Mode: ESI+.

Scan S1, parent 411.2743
55.0184, 1280 = C3H3O+; 55.0547, 3391 = C4H7+; 57.0340, 3727 = C3H5O+; 57.0703, 1622 = C4H9+; 67.0546, 6343 = C5H7+; 69.0703, 7414 = C5H9+; 71.0858, 2092 = C5H11+; 79.0545, 2127 = C6H7+; 81.0701, 9858 = C6H9+; 83.0857, 6353 = C6H11+; 91.0546, 1501 = C7H7+; 93.0700, 3517 = C7H9+; 95.0856, 8232 = C7H11+; 97.0650, 1811 = C6H9O+; 97.1012, 4328 = C7H13+; 101.0235, 9400 = C4H5O3+; 107.0856, 4447 = C8H11+; 109.1011, 1754 = C8H13+; 121.1011, 5550; 123.1163, 2221 = C9H15+; 135.1169, 3734 = C10H15+; 149.1331, 1602 = C11H17+; 175.0603, 6260 = C7H11O5+; 219.2105, 1303 = C16H27+ (C7H12O6 lost); 237.2220, 1370 = C16H29O+ (C7H10O5 lost); 311.2576, 9999 = C19H35O3+ (C4H4O3 lost); 343.2226, 2446; 375.2513, 1742
Call: Ion formula probably C23H39O6+. Elutes at 7.3 min.

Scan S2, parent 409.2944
57.0340, 511 = C3H5O+; 67.0546, 819 = C5H7+; 69.0702, 1054 = C5H9+; 71.0859, 635 = C5H11+; 81.0700, 1632 = C6H9+; 93.0698, 849 = C7H9+; 95.0491, 671 = C6H7O+; 95.0855, 1390 = C7H11+; 97.0647, 754 = C6H9O+; 99.0806, 507 = C6H11O+; 105.0701, 682 = C8H9+; 107.0856, 994 = C8H11+; 109.0648, 2522 = C7H9O+; 109.1011, 749 = C8H13+; 119.0855, 1166 = C9H11+; 121.0647, 496 = C8H9O+; 121.1012, 798; 133.1013, 817; 145.1014, 685; 147.1165, 695 = C11H15+; 159.1167, 699 = C12H15+; 163.1118, 1273 = C11H15O+; 165.1274, 4812 = C11H17O+; 261.1849, 560 = C17H25O2+ (C7H16O3 lost); 289.2525, 1638 = C20H33O+ (C4H8O4 lost); 317.2475, 9999 = C21H33O2+ (C3H8O3 lost); 335.2584, 1788 = C21H35O3+ (C3H6O2 lost); 409.2942, 4868 = precursor
Call: Likely formula C24H40O5 ([M+H]+, ion C24H41O5+). Elutes at 7.3 min.

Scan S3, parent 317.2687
55.0548, 2750 = C4H7+; 57.0704, 7701 = C4H9+; 67.0546, 6109 = C5H7+; 69.0702, 5574 = C5H9+; 71.0858, 7993 = C5H11+; 79.0544, 2992 = C6H7+; 81.0700, 9294 = C6H9+; 83.0857, 4264 = C6H11+; 85.1013, 4142 = C6H13+; 91.0543, 8668 = C7H7+; 93.0699, 4191 = C7H9+; 95.0855, 9999 = C7H11+; 105.0699, 9026 = C8H9+; 107.0856, 3352 = C8H11+; 109.1012, 5811 = C8H13+; 117.0698, 3741 = C9H9+; 119.0855, 9239 = C9H11+ (C9H26O4 lost); 131.0855, 4118; 133.1012, 8765; 145.1011, 3887; 147.1168, 7525 = C11H15+ (C7H22O4 lost); 151.1117, 3547 = C10H15O+ (C8H22O3 lost); 159.1169, 4975 = C12H15+ (C6H22O4 lost); 161.1326, 6607 = C12H17+ (C6H20O4 lost); 173.1326, 3820 = C13H17+ (C5H20O4 lost); 175.1485, 3316; 285.2210, 4419; 299.2568, 4130
Call: Likely formula C18H36O4 ([M+H]+, ion C18H37O4+). Elutes at 7.3 min.

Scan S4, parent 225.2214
55.0548, 999 = C4H7+ (C11H22O lost); 57.0704, 9999 = C4H9+ (C11H20O lost); 67.0546, 3125 = C5H7+ (C10H22O lost); 69.0702, 2832 = C5H9+ (C10H20O lost); 71.0859, 7631 = C5H11+ (C10H18O lost); 81.0701, 4104 = C6H9+ (C9H20O lost); 83.0857, 2024 = C6H11+ (C9H18O lost); 85.0649, 381; 85.1013, 3598 = C6H13+ (C9H16O lost); 95.0856, 6655 = C7H11+ (C8H18O lost); 97.1012, 748 = C7H13+ (C8H16O lost); 109.1012, 2585 = C8H13+ (C7H16O lost); 123.1167, 736 = C9H15+ (C6H14O lost); 141.0696, 350; 169.1015, 418; 183.1172, 446
Call: Ion formula C15H29O+; adduct and structure open. Class: Fatty Acyls. Elutes at 7.3 min.

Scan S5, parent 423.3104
67.0547, 546 = C5H7+; 69.0702, 565 = C5H9+; 71.0858, 677 = C5H11+; 81.0701, 1244 = C6H9+; 83.0856, 396; 93.0699, 679 = C7H9+; 95.0855, 1009 = C7H11+; 99.0804, 567 = C6H11O+; 105.0697, 377; 107.0856, 686 = C8H11+; 109.0648, 749 = C7H9O+; 109.1011, 467 = C8H13+; 119.0856, 514 = C9H11+; 121.1012, 695; 123.0804, 1636 = C8H11O+; 133.1013, 446; 135.0806, 390; 135.1168, 345; 147.1170, 523 = C11H15+; 177.1274, 368; 179.1430, 9999 = C12H19O+; 193.1581, 498 = C13H21O+; 205.1588, 472 = C14H21O+; 275.2007, 439 = C18H27O2+ (C7H16O3 lost); 303.2681, 630 = C21H35O+ (C4H8O4 lost); 331.2632, 6415 = C22H35O2+ (C3H8O3 lost); 349.2741, 1202 = C22H37O3+ (C3H6O2 lost); 423.3106, 9340 = precursor
Call: Ion formula C25H43O5+; adduct and structure open. Elutes at 7.4 min.

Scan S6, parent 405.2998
67.0546, 3093 = C5H7+; 79.0544, 1854 = C6H7+; 81.0700, 4565 = C6H9+; 91.0542, 2033 = C7H7+; 93.0698, 3232 = C7H9+; 95.0854, 4458 = C7H11+; 105.0698, 2785 = C8H9+; 107.0854, 2585 = C8H11+; 109.1011, 2680 = C8H13+; 117.0697, 1820 = C9H9+; 119.0855, 3696 = C9H11+; 121.1011, 3713; 131.0855, 3376; 133.1011, 3999; 135.1167, 3100 = C10H15+; 145.1011, 3449; 147.1167, 3110 = C11H15+; 159.1168, 3327 = C12H15+; 161.1324, 3230 = C12H17+; 173.1323, 2851 = C13H17+; 175.1480, 2820 = C13H19+; 187.1480, 2575 = C14H19+; 189.1635, 1644 = C14H21+; 201.1635, 2479 = C15H21+; 215.1793, 1935 = C16H23+ (C9H18O4 lost); 295.2417, 2073 = C22H31+ (C3H10O4 lost); 313.2523, 7724 = C22H33O+ (C3H8O3 lost); 405.3012, 9999 = precursor
Call: Ion formula C25H41O4+; adduct and structure open. Elutes at 7.4 min.

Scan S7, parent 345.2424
57.0341, 1710; 67.0546, 1833 = C5H7+; 79.0547, 1708 = C6H7+; 81.0700, 3012 = C6H9+; 91.0540, 2401 = C7H7+; 93.0697, 2219 = C7H9+; 95.0855, 2025 = C7H11+; 101.0601, 1743; 105.0703, 1595 = C8H9+; 107.0860, 1676 = C8H11+; 109.0649, 2007 = C7H9O+; 117.0698, 2060 = C9H9+; 119.0856, 1993 = C9H11+; 121.0651, 1538 = C8H9O+; 129.0703, 1582 = C10H9+; 131.0853, 3213; 133.1016, 1608; 143.0849, 1759 = C11H11+; 145.1013, 1943; 147.0802, 1793 = C10H11O+ (C12H22O2 lost); 157.1016, 1738 = C12H13+ (C10H20O3 lost); 159.0810, 1437 = C11H11O+ (C11H22O2 lost); 183.1173, 1643 = C14H15+ (C8H18O3 lost); 185.1329, 1450 = C14H17+ (C8H16O3 lost); 209.1326, 1490; 281.1908, 1468; 299.1999, 3149; 345.2379, 9999
Call: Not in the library, but it fragments like Canrenoic acid (CC12CCC(=O)C=C1C=CC1C2CCC2(C)C1CCC2(O)CCC(=O)O) offset by -13.9793 = +H2 -O. So [M+H]+ of C22H32O3. The formula is firmer than the structure. Elutes at 7.5 min.

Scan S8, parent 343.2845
55.0547, 2361 = C4H7+; 57.0704, 2979 = C4H9+; 67.0546, 4249 = C5H7+; 69.0702, 5469 = C5H9+; 71.0858, 2241 = C5H11+; 79.0544, 3787 = C6H7+; 81.0701, 8099 = C6H9+; 83.0857, 4737 = C6H11+; 91.0542, 2984 = C7H7+; 93.0699, 4685 = C7H9+; 95.0855, 7663 = C7H11+; 97.0648, 2690 = C6H9O+; 97.1011, 4220 = C7H13+; 107.0856, 4845 = C8H11+; 109.0648, 2711; 109.1012, 3805 = C8H13+; 117.0699, 6309; 121.1012, 9999; 131.0855, 4375; 135.1167, 7012 = C10H15+; 145.1012, 3412; 149.1325, 3727 = C11H17+ (C9H22O4 lost); 159.1168, 2447 = C12H15+ (C8H24O4 lost); 173.1324, 2080 = C13H17+ (C7H22O4 lost); 233.2263, 6524 = C17H29+ (C3H10O4 lost); 251.2370, 4847 = C17H31O+ (C3H8O3 lost); 255.1741, 2632; 325.2744, 2805
Call: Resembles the [M+H]+ spectrum of MG 16:1 (m/z 329.2686); the precursor differs by +CH2. Formula C20H38O4, [M+H]+. Treat the relationship as a lead only. Elutes at 7.5 min.

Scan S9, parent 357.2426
67.0546, 2890 = C5H7+; 69.0702, 1981; 79.0546, 2820 = C6H7+; 81.0701, 2812 = C6H9+; 91.0541, 2457 = C7H7+; 93.0698, 2510 = C7H9+; 95.0855, 2148 = C7H11+; 105.0702, 2966 = C8H9+; 107.0490, 1918 = C7H7O+; 107.0856, 1909 = C8H11+; 109.0648, 1305 = C7H9O+; 109.1009, 1648; 117.0695, 2102 = C9H9+; 119.0856, 1911 = C9H11+; 121.1014, 1556; 129.0697, 2350 = C10H9+; 131.0851, 3049; 133.0648, 1565 = C9H9O+; 133.1009, 1383; 145.0644, 2141; 145.1012, 2051; 147.0804, 2176 = C10H11O+; 149.0963, 1946 = C10H13O+; 161.0960, 1334 = C11H13O+ (C12H20O2 lost); 173.0959, 1745 = C12H13O+ (C11H20O2 lost); 181.1014, 1382 = C14H13+ (C9H20O3 lost); 187.1115, 1722 = C13H15O+ (C10H18O2 lost); 357.2417, 9999 = precursor
Call: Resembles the [M+H]+ spectrum of Canrenoic acid (CC12CCC(=O)C=C1C=CC1C2CCC2(C)C1CCC2(O)CCC(=O)O, m/z 359.2217); the precursor differs by +CH2 -O. So [M+H]+ of C23H32O3. The formula is firmer than the structure. Elutes at 7.6 min.

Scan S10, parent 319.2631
67.0545, 3216 = C5H7+; 69.0702, 2220 = C5H9+; 79.0544, 4674 = C6H7+; 81.0700, 6276 = C6H9+; 83.0857, 1510 = C6H11+; 91.0541, 1267 = C7H7+; 93.0698, 9444 = C7H9+; 95.0855, 5856 = C7H11+; 105.0698, 1427 = C8H9+; 107.0855, 7933 = C8H11+; 109.0648, 1479 = C7H9O+; 109.1012, 3077 = C8H13+; 119.0854, 2212 = C9H11+; 121.1011, 9003; 131.0851, 1141; 133.1011, 2061; 135.0805, 2183; 135.1167, 8603 = C10H15+ (C11H20O2 lost); 145.1012, 1355; 147.1171, 1848 = C11H15+ (C10H20O2 lost); 149.0960, 3164 = C10H13O+ (C11H22O lost); 149.1324, 5690 = C11H17+ (C10H18O2 lost); 163.1118, 1289; 163.1481, 2156 = C12H19+ (C9H16O2 lost); 173.1324, 1097 = C13H17+ (C8H18O2 lost); 177.1637, 1220 = C13H21+ (C8H14O2 lost); 287.2365, 1655; 319.2628, 9999 = precursor
Call: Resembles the [M+H-H2O]+ spectrum of FA 18:3;O (m/z 277.2162); the precursor differs by +C3H6. That gives C21H35O2+. Suggests C3H6 more (longer chain). Elutes at 7.6 min.

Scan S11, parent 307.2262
67.0546, 1629 = C5H7+; 69.0702, 1023 = C5H9+; 79.0545, 564 = C6H7+; 81.0700, 3342 = C6H9+; 83.0856, 628 = C6H11+; 93.0699, 1207 = C7H9+; 95.0855, 2968 = C7H11+; 97.0650, 547 = C6H9O+; 105.0697, 602 = C8H9+; 107.0856, 1135 = C8H11+; 109.0648, 2863 = C7H9O+ (C12H22O2 lost); 109.1012, 1731 = C8H13+ (C11H18O3 lost); 119.0854, 744 = C9H11+ (C10H20O3 lost); 121.1012, 1020; 123.0805, 491 = C8H11O+ (C11H20O2 lost); 123.1167, 606 = C9H15+ (C10H16O3 lost); 133.1014, 545; 135.1170, 785 = C10H15+ (C9H16O3 lost); 137.0961, 1876 = C9H13O+ (C10H18O2 lost); 145.1013, 561; 151.1115, 740 = C10H15O+ (C9H16O2 lost); 163.1113, 500 = C11H15O+ (C8H16O2 lost); 165.1274, 3945 = C11H17O+ (C8H14O2 lost); 173.1324, 540; 251.1641, 1202 = C15H23O3+ (C4H8 lost); 261.2203, 468; 289.2169, 1306 = C19H29O2+ (H2O lost); 307.2268, 9999 = precursor
Call: Level 3: related to FA 18:4, with +CH2O (+30.0106 Da). Formula C19H30O3, [M+H]+. The link is tentative. Elutes at 7.6 min.

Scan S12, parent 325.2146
55.0547, 6020 = C4H7+; 57.0340, 3972 = C3H5O+; 57.0704, 4111 = C4H9+; 67.0545, 4652 = C5H7+; 69.0702, 9999 = C5H9+; 71.0859, 2812 = C5H11+; 79.0544, 2900 = C6H7+; 81.0700, 9931 = C6H9+; 83.0856, 9515 = C6H11+; 93.0700, 4402 = C7H9+; 95.0855, 8714 = C7H11+; 97.0648, 2273 = C6H9O+; 97.1012, 7913 = C7H13+; 107.0854, 5944 = C8H11+; 109.1012, 6213 = C8H13+; 111.0805, 1628 = C7H11O+; 111.1167, 2426 = C8H15+; 121.1012, 5045; 123.1168, 1748 = C9H15+; 125.0597, 2071 = C7H9O2+; 125.0958, 2014 = C8H13O+; 129.0544, 2515; 135.1169, 4765 = C10H15+ (C10H15NaO2 lost); 149.1328, 2430 = C11H17+ (C9H13NaO2 lost); 233.2261, 2347 = C17H29+ (C3HNaO2 lost); 251.2363, 1668; 307.2628, 2377; 325.2146, 6379 = precursor
Call: C20H30NaO2+ fits the precursor and fragments; [M+Na]+ of C20H30O2. Structure not assigned. Elutes at 7.6 min.

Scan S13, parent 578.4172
60.0812, 565 = C3H10N+; 86.0965, 2074 = C5H12N+; 104.1070, 7743 = C5H14NO+; 124.9997, 746 = C2H6O4P+; 184.0733, 9999 = C5H15NO4P+; 578.4204, 655 = precursor
Call: [M+H]+ of LPC 22:1, C30H60NO7P (rule-based lipid annotation). Elutes at 7.8 min.

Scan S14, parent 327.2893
55.0547, 659 = C4H7+; 57.0340, 1781 = C3H5O+; 57.0704, 5571 = C4H9+; 67.0546, 1249 = C5H7+; 69.0702, 1286 = C5H9+; 71.0858, 4077 = C5H11+; 81.0700, 2281 = C6H9+; 83.0856, 2070 = C6H11+; 85.1013, 2746 = C6H13+; 89.0598, 306; 95.0855, 3488 = C7H11+; 97.1012, 1786 = C7H13+; 103.0755, 224 = C5H11O2+; 109.1012, 1902 = C8H13+; 111.1170, 491 = C8H15+; 123.1168, 890 = C9H15+; 137.1324, 316 = C10H17+ (C10H22O3 lost); 271.2634, 632 = C17H35O2+ (C3H4O lost); 327.2893, 9999 = precursor
Call: [M+H-H2O]+ of MG 17:0, C20H40O4. Elutes at 8.0 min.

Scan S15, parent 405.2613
70.9704, 245; 87.1088, 222; 95.0849, 257 = C7H11+; 237.1458, 538 = C12H22NaO3+ (C10H16O2 lost); 323.1638, 288; 355.8599, 313; 373.2350, 3928 = C21H34NaO4+ (CH4O lost); 375.2509, 1777 = C21H36NaO4+ (CH2O lost); 405.2588, 9999 = precursor
Call: Ion formula C22H38NaO5+; adduct and structure open. Elutes at 8.1 min.

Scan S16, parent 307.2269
55.0547, 677 = C4H7+; 67.0545, 4926 = C5H7+; 69.0701, 1225 = C5H9+; 79.0545, 648 = C6H7+; 81.0700, 7387 = C6H9+; 83.0857, 1016 = C6H11+; 93.0698, 1321 = C7H9+; 95.0855, 7538 = C7H11+; 107.0858, 1126 = C8H11+; 109.0647, 3257 = C7H9O+ (C12H22O2 lost); 109.1012, 4770 = C8H13+ (C11H18O3 lost); 119.0855, 815 = C9H11+ (C10H20O3 lost); 121.1011, 1225; 123.0802, 593 = C8H11O+ (C11H20O2 lost); 123.1168, 2269 = C9H15+ (C10H16O3 lost); 133.1015, 866; 135.1165, 808 = C10H15+ (C9H16O3 lost); 137.0961, 2270 = C9H13O+ (C10H18O2 lost); 137.1328, 884 = C10H17+ (C9H14O3 lost); 147.1166, 668 = C11H15+ (C8H16O3 lost); 151.1118, 1204 = C10H15O+ (C9H16O2 lost); 163.1118, 618 = C11H15O+ (C8H16O2 lost); 165.1273, 4926 = C11H17O+ (C8H14O2 lost); 173.1324, 706 = C13H17+ (C6H14O3 lost); 191.1430, 606 = C13H19O+ (C6H12O2 lost); 251.1635, 1179 = C15H23O3+ (C4H8 lost); 289.2160, 1452 = C19H29O2+ (H2O lost); 307.2264, 9999 = precursor
Call: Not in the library, but it fragments like FA 18:3 offset by +27.9949 = +CO. Formula C19H30O3, [M+H]+. The formula is firmer than the structure. Elutes at 8.1 min.

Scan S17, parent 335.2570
55.0547, 395 = C4H7+; 67.0545, 1002 = C5H7+; 69.0701, 727 = C5H9+; 81.0700, 1931 = C6H9+; 83.0856, 428 = C6H11+; 91.0542, 406 = C7H7+; 93.0699, 551 = C7H9+; 95.0492, 540 = C6H7O+; 95.0856, 2101 = C7H11+; 107.0858, 503 = C8H11+; 109.0648, 1420 = C7H9O+; 109.1013, 1227 = C8H13+; 119.0857, 529 = C9H11+; 121.1010, 624; 123.0801, 684 = C8H11O+; 123.1167, 476 = C9H15+; 131.0856, 395; 133.1010, 577; 135.1165, 473 = C10H15+; 137.0960, 465 = C9H13O+ (C12H22O2 lost); 147.1167, 409 = C11H15+ (C10H20O3 lost); 151.1117, 3037 = C10H15O+ (C11H20O2 lost); 165.1273, 1815 = C11H17O+ (C10H18O2 lost); 179.1432, 387 = C12H19O+ (C9H16O2 lost); 303.2324, 576 = C20H31O2+ (CH4O lost); 317.2111, 377; 317.2465, 529; 335.2571, 9999 = precursor
Call: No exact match. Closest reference: FA 18:3 methyl ester ([M+H]+ 293.2475), shifted by +42.0106 (+C2H2O). Likely C21H34O3, observed as [M+H]+. The link is tentative. Elutes at 8.3 min.

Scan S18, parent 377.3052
67.0545, 439 = C5H7+; 69.0702, 814 = C5H9+; 71.0858, 446 = C5H11+; 81.0701, 1183 = C6H9+; 83.0854, 296 = C6H11+; 93.0698, 491 = C7H9+; 95.0856, 1017 = C7H11+; 99.0804, 424 = C6H11O+; 105.0697, 397 = C8H9+; 107.0856, 459 = C8H11+; 109.0649, 443 = C7H9O+; 109.1011, 587 = C8H13+; 119.0857, 620 = C9H11+; 121.1012, 456; 123.0804, 2617 = C8H11O+; 123.1168, 317; 133.1008, 449; 135.0804, 289; 137.0961, 434 = C9H13O+; 147.1167, 478 = C11H15+; 165.1273, 356 = C11H17O+; 167.1429, 388 = C11H19O+; 179.1430, 6762 = C12H19O+ (C12H22O2 lost); 193.1579, 418 = C13H21O+ (C11H20O2 lost); 275.2011, 274 = C18H27O2+ (C6H14O lost); 321.2422, 627; 331.2631, 1175; 377.3048, 9999 = precursor
Call: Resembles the [M+H-H2O]+ spectrum of FA 18:3;O2 (m/z 293.2111); the precursor differs by +C6H12. That gives C24H41O3+. The link is tentative. Elutes at 8.3 min.

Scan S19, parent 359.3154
55.0547, 1246 = C4H7+; 57.0339, 989 = C3H5O+; 57.0704, 9999 = C4H9+; 67.0546, 2058 = C5H7+; 69.0702, 1734 = C5H9+; 71.0858, 8285 = C5H11+; 73.9172, 702; 79.0542, 1074 = C6H7+; 81.0700, 6957 = C6H9+; 83.0856, 3984 = C6H11+; 85.1012, 5497 = C6H13+; 91.0540, 1088; 93.0697, 1562 = C7H9+; 95.0854, 8339 = C7H11+; 97.1010, 3481 = C7H13+; 105.0695, 819; 109.1010, 3864 = C8H13+; 111.1168, 781 = C8H15+; 119.0859, 801 = C9H11+; 123.1164, 1968 = C9H15+; 129.0700, 743; 131.0857, 722; 133.0645, 731; 137.1324, 885 = C10H17+; 147.0802, 772; 267.2679, 1052; 341.2123, 1650; 341.3055, 6996 = C21H41O3+ (H2O lost)
Call: Lipid MG 18:0 (C21H42O4, [M+H]+), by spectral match. Elutes at 8.4 min.

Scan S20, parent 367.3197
55.0548, 2754 = C4H7+; 57.0340, 1687 = C3H5O+; 57.0703, 2551 = C4H9+; 67.0546, 3049 = C5H7+; 69.0701, 5019 = C5H9+; 71.0857, 1809 = C5H11+; 79.0545, 998 = C6H7+; 81.0700, 3889 = C6H9+; 83.0856, 4880 = C6H11+; 93.0701, 913 = C7H9+; 95.0855, 3830 = C7H11+; 97.0647, 948 = C6H9O+; 97.1012, 3147 = C7H13+; 99.0803, 599 = C6H11O+; 107.0851, 964 = C8H11+; 109.1015, 2719 = C8H13+; 111.0803, 814 = C7H11O+; 111.1171, 1023 = C8H15+; 121.1010, 2428; 123.1168, 1311 = C9H15+; 125.0967, 611 = C8H13O+; 135.1168, 1972 = C10H15+; 149.1330, 983 = C11H17+; 275.2011, 727; 293.2112, 757; 293.2848, 1459 = C20H37O+ (C3H6O2 lost); 349.2764, 625; 367.3208, 9999 = precursor
Call: [M+H-H2O]+ of MG 20:1, C23H44O4. Elutes at 8.5 min.

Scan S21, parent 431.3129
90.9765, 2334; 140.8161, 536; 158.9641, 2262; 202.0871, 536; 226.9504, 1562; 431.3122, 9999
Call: Unassigned. Elutes at 8.7 min.

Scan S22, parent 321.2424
55.0547, 309 = C4H7+; 67.0545, 252 = C5H7+; 69.0701, 406 = C5H9+; 81.0699, 870 = C6H9+; 83.0856, 429 = C6H11+; 93.0700, 345 = C7H9+; 95.0855, 859 = C7H11+; 105.0697, 268 = C8H9+; 107.0855, 404 = C8H11+; 109.0647, 857 = C7H9O+; 109.1010, 584 = C8H13+; 119.0853, 379 = C9H11+; 121.1012, 489; 123.0804, 594 = C8H11O+ (C12H22O2 lost); 123.1166, 275 = C9H15+ (C11H18O3 lost); 133.1016, 286; 135.0801, 301; 137.0956, 791 = C9H13O+ (C11H20O2 lost); 151.1117, 6137 = C10H15O+ (C10H18O2 lost); 165.1278, 969 = C11H17O+ (C9H16O2 lost); 179.1432, 1042 = C12H19O+ (C8H14O2 lost); 184.8884, 284; 187.1475, 287; 261.2212, 367; 265.1796, 259; 289.2162, 507; 303.2318, 691; 321.2421, 9999 = precursor
Call: Level 3: related to FA 18:4 ethyl ester, with +O (+15.9949 Da). Likely C20H32O3, observed as [M+H]+. The formula is firmer than the structure. Elutes at 8.8 min.

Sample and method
Source given for the study: environmental samples
MS platform: Q Exactive
Run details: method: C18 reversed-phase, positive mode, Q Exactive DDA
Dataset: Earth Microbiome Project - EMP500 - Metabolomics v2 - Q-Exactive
